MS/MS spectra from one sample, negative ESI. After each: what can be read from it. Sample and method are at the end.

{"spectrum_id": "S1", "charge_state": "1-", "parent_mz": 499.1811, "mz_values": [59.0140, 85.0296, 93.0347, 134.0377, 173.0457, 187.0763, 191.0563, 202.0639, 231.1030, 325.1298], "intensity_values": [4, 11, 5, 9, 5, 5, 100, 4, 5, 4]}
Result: Ion C23H31O12-, likely [M-H]- of C23H32O12; structure open. Likely class: Organooxygen compounds. CE 27.5.
Peak assignments: 59.0140: C2H3O2- | 85.0296: C4H5O2- | 93.0347: C6H5O- | 173.0457: C7H9O5- | 187.0763: C12H11O2- | 191.0563: C7H11O6- | 231.1030: C14H15O3- | 325.1298: C16H21O7-

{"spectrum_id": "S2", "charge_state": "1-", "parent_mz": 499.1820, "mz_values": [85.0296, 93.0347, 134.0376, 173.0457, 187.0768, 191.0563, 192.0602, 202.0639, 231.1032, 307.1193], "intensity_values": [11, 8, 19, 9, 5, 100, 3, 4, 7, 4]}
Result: Ion C23H31O12-, likely [M-H]- of C23H32O12; structure open. Likely class: Organooxygen compounds. CE 27.5.
Peak assignments: 85.0296: C4H5O2- | 93.0347: C6H5O- | 134.0376: C8H6O2-• | 173.0457: C7H9O5- | 187.0768: C12H11O2- | 191.0563: C7H11O6- | 231.1032: C14H15O3-

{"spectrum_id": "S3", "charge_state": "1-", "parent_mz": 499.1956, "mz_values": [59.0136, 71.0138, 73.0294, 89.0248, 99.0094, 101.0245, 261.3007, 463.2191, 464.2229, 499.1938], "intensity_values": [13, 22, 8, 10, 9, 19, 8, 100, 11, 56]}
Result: Ion C21H36ClO11-, likely [M+Cl]- of C21H36O11; structure open. CE 27.5.
Peak assignments: 59.0136: C2H3O2- | 71.0138: C3H3O2- | 73.0294: C3H5O2- | 89.0248: C3H5O3- | 99.0094: C4H3O3- | 101.0245: C4H5O3- | 463.2191: C21H35O11- (loss of HCl) | 499.1938: C21H36ClO11- precursor
Possible structures for C21H36O11 [M+Cl]- (probability): CC12CCC(C(OC3OC(COC4OCC(O)(CO)C4O)C(O)C(O)C3O)C1)C(C)(C)O2 8% | CC1(C)C2CC(OC3OC(COC4OCC(O)(CO)C4O)C(O)C(O)C3O)C1(C)CC2O 7% | something else 85%

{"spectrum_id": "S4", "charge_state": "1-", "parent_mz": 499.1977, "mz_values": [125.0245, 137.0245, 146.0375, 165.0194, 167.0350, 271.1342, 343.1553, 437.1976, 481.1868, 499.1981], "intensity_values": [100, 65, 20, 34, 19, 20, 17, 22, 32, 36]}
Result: Ion C27H31O9-, likely [M-H]- of C27H32O9; structure open. CE 27.5.
Peak assignments: 125.0245: C6H5O3- | 137.0245: C7H5O3- | 146.0375: C9H6O2-• | 165.0194: C8H5O4- | 167.0350: C8H7O4- | 271.1342: C17H19O3- | 343.1553: C20H23O5- | 437.1976: C26H29O6- (loss of CH2O3) | 481.1868: C27H29O8- (loss of H2O) | 499.1981: C27H31O9- precursor

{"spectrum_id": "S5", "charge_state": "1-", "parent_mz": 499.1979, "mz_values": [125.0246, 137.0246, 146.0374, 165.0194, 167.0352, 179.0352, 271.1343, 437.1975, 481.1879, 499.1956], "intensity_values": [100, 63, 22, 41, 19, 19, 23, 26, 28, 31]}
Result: Ion C27H31O9-, likely [M-H]- of C27H32O9; structure open. CE 27.5.
Peak assignments: 125.0246: C6H5O3- | 137.0246: C7H5O3- | 146.0374: C9H6O2-• | 165.0194: C8H5O4- | 167.0352: C8H7O4- | 179.0352: C9H7O4- | 271.1343: C17H19O3- | 437.1975: C26H29O6- (loss of CH2O3) | 481.1879: C27H29O8- (loss of H2O) | 499.1956: C27H31O9- precursor

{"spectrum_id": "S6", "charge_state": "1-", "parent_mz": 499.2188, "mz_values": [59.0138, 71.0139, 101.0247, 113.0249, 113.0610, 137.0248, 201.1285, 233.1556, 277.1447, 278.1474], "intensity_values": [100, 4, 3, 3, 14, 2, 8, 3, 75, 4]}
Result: Best ion formula, uncertain: C24H35O11-. Likely class: Prenol lipids. CE 27.5.
Peak assignments: 59.0138: C2H3O2- | 71.0139: C3H3O2- | 113.0610: C6H9O2- | 201.1285: C14H17O- | 277.1447: C16H21O4-

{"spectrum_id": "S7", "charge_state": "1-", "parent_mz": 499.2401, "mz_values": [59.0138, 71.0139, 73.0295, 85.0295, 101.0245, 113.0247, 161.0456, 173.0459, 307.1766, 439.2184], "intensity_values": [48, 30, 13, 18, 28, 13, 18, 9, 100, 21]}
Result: Ion C21H39O13-, likely [M+CH3COO]- of C19H36O11; structure open. Likely class: Fatty Acyls. CE 27.5.
Peak assignments: 59.0138: C2H3O2- | 71.0139: C3H3O2- | 73.0295: C3H5O2- | 85.0295: C4H5O2- | 101.0245: C4H5O3- | 113.0247: C5H5O3- | 161.0456: C6H9O5- | 173.0459: C7H9O5- | 307.1766: C14H27O7- | 439.2184: C19H35O11- (loss of C2H4O2)

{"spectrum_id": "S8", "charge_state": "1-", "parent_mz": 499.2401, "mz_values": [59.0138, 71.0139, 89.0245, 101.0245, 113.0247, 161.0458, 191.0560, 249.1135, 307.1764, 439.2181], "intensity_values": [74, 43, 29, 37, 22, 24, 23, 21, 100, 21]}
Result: Composition C21H39O13-; not identified further. Likely class: Fatty Acyls. CE 27.5.
Peak assignments: 59.0138: C2H3O2- | 71.0139: C3H3O2- | 89.0245: C3H5O3- | 101.0245: C4H5O3- | 113.0247: C5H5O3- | 161.0458: C6H9O5- | 191.0560: C7H11O6- | 249.1135: C14H17O4- | 307.1764: C14H27O7- | 439.2181: C19H35O11- (loss of C2H4O2)

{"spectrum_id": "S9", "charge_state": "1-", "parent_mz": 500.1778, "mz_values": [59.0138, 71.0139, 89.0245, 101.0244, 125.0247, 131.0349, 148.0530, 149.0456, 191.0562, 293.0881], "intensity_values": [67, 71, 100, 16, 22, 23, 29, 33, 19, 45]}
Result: Composition C22H30NO12-; not identified further. CE 27.5.
Peak assignments: 59.0138: C2H3O2- | 71.0139: C3H3O2- | 89.0245: C3H5O3- | 101.0244: C4H5O3- | 125.0247: C6H5O3- | 131.0349: C5H7O4- | 148.0530: C9H8O2-• | 149.0456: C5H9O5- | 191.0562: C7H11O6- | 293.0881: C11H17O9-

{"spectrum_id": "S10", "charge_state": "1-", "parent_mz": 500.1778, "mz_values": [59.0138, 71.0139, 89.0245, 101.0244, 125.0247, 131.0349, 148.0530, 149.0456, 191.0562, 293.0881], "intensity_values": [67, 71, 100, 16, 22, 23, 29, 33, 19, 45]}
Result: Composition C22H30NO12-; not identified further. CE 27.5.
Peak assignments: 59.0138: C2H3O2- | 71.0139: C3H3O2- | 89.0245: C3H5O3- | 101.0244: C4H5O3- | 125.0247: C6H5O3- | 131.0349: C5H7O4- | 148.0530: C9H8O2-• | 149.0456: C5H9O5- | 191.0562: C7H11O6- | 293.0881: C11H17O9-

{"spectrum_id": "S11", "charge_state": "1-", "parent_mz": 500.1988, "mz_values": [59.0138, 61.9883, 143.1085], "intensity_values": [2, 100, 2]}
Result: Precursor ion composition C19H34NO14-; no structure assigned. CE 27.5.

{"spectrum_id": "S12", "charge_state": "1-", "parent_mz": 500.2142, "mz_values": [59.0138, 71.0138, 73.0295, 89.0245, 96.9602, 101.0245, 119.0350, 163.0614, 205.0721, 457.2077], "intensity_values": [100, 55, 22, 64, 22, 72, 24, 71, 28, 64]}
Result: Best ion formula, uncertain: C23H34NO11-. CE 27.5.
Peak assignments: 59.0138: C2H3O2- | 71.0138: C3H3O2- | 73.0295: C3H5O2- | 89.0245: C3H5O3- | 101.0245: C4H5O3- | 119.0350: C4H7O4- | 163.0614: C6H11O5- | 205.0721: C8H13O6- | 457.2077: C22H33O10- (loss of HNCO)

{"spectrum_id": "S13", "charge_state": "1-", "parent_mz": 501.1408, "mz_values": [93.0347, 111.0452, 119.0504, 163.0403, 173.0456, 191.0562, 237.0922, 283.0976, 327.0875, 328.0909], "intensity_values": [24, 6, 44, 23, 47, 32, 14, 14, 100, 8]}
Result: Composition C25H25O11-; not identified further. Likely class: Organooxygen compounds. CE 27.5.
Peak assignments: 93.0347: C6H5O- | 111.0452: C6H7O2- | 119.0504: C8H7O- | 163.0403: C9H7O3- | 173.0456: C7H9O5- | 191.0562: C7H11O6- | 237.0922: C16H13O2- | 283.0976: C17H15O4- | 327.0875: C18H15O6-

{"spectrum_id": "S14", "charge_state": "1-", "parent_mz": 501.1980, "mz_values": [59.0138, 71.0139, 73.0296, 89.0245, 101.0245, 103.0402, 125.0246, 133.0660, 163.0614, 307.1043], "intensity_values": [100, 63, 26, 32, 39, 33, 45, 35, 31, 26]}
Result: Ion C23H33O12-, likely [M+CH3COO]- of C21H30O10; structure open. CE 27.5.
Peak assignments: 59.0138: C2H3O2- | 71.0139: C3H3O2- | 73.0296: C3H5O2- | 89.0245: C3H5O3- | 101.0245: C4H5O3- | 103.0402: C4H7O3- | 125.0246: C6H5O3- | 133.0660: C9H9O- | 163.0614: C6H11O5- | 307.1043: C12H19O9-

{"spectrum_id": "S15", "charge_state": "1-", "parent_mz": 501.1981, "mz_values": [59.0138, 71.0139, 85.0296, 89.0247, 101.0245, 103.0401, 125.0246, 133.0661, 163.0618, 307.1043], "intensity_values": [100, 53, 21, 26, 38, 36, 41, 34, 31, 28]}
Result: Ion C23H33O12-, likely [M+CH3COO]- of C21H30O10; structure open. CE 27.5.
Peak assignments: 59.0138: C2H3O2- | 71.0139: C3H3O2- | 85.0296: C4H5O2- | 89.0247: C3H5O3- | 101.0245: C4H5O3- | 103.0401: C4H7O3- | 125.0246: C6H5O3- | 133.0661: C9H9O- | 163.0618: C6H11O5- | 307.1043: C12H19O9-

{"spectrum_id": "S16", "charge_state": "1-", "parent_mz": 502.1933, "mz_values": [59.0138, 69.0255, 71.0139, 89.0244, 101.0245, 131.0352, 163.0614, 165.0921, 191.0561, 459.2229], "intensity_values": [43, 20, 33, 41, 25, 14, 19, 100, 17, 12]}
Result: Best ion formula, uncertain: C22H32NO12-. CE 27.5.
Peak assignments: 59.0138: C2H3O2- | 71.0139: C3H3O2- | 89.0244: C3H5O3- | 101.0245: C4H5O3- | 131.0352: C5H7O4- | 163.0614: C6H11O5- | 165.0921: C10H13O2- | 191.0561: C7H11O6-

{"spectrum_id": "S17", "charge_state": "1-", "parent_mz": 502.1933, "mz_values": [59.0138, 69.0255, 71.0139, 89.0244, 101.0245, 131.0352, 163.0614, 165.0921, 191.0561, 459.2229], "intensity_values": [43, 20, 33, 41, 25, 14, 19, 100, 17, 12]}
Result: Best ion formula, uncertain: C22H32NO12-. CE 27.5.
Peak assignments: 59.0138: C2H3O2- | 71.0139: C3H3O2- | 89.0244: C3H5O3- | 101.0245: C4H5O3- | 131.0352: C5H7O4- | 163.0614: C6H11O5- | 165.0921: C10H13O2- | 191.0561: C7H11O6-

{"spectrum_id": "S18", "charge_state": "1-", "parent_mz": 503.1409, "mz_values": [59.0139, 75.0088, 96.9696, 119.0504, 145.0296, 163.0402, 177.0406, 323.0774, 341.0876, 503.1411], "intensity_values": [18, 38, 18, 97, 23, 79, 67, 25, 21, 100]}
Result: Ion C21H27O14-, likely [M-H]- of C21H28O14; structure open. Likely class: Organooxygen compounds. CE 27.5.
Peak assignments: 59.0139: C2H3O2- | 75.0088: C2H3O3- | 119.0504: C8H7O- | 145.0296: C9H5O2- | 163.0402: C9H7O3- | 177.0406: C6H9O6- | 323.0774: C15H15O8- | 341.0876: C15H17O9- | 503.1411: C21H27O14- precursor
Possible structures for C21H28O14 [M-H]- (probability): O=C(C=Cc1ccc(OC2OC(CO)C(O)C(O)C2O)cc1)OCC(O)C(O)C(O)C(O)C(=O)O (in silico) 11% | something else 89%

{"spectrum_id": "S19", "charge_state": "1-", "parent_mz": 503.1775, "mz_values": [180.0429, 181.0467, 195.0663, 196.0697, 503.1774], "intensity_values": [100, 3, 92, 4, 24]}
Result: Ion C22H31O13-, likely [M-H]- of C22H32O13; structure open. Likely class: Organooxygen compounds. CE 27.5.
Peak assignments: 180.0429: C9H8O4-• | 195.0663: C10H11O4- | 503.1774: C22H31O13- precursor

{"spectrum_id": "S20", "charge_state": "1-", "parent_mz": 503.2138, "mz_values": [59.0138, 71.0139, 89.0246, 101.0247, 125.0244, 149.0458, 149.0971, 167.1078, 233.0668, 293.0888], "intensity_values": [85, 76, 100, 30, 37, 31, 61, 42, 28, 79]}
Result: Composition C23H35O12-; not identified further. CE 27.5.
Peak assignments: 59.0138: C2H3O2- | 71.0139: C3H3O2- | 89.0246: C3H5O3- | 101.0247: C4H5O3- | 125.0244: C6H5O3- | 149.0458: C5H9O5- | 149.0971: C10H13O- | 167.1078: C10H15O2- | 233.0668: C9H13O7- | 293.0888: C11H17O9-

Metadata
Species named by the depositors: Schisandra chinensis
MS platform: Q Exactive
Title: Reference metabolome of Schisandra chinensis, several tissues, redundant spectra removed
